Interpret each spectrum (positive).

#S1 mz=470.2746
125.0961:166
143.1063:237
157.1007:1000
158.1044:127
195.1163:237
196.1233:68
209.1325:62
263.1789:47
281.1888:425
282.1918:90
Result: Likely formula C24H36O8 ([M+NH4]+, ion C24H40NO8+). This ion alone may not settle the call. (p = 0.92). Eluted at 8.6 min.

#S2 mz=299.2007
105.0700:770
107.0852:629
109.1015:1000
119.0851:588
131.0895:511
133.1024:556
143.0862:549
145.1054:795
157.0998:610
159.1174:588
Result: Fragments: 109.1015 C8H13+, 107.0852 C8H11+, 105.0700 C8H9+. The ion is C20H27O2+. (p = 1.00). Eluted at 8.8 min.

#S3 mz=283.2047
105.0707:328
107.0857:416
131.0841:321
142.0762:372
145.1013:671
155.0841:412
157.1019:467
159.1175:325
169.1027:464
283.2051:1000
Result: Fragments: 157.1019 C12H13+, 145.1013 C11H13+, 107.0857 C8H11+. The ion is C20H27O+. (p = 0.99). Eluted at 8.8 min.

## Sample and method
Sample origin: Dictyotales
Acquired on: UHPLC-ESI-MS qTof
Preparation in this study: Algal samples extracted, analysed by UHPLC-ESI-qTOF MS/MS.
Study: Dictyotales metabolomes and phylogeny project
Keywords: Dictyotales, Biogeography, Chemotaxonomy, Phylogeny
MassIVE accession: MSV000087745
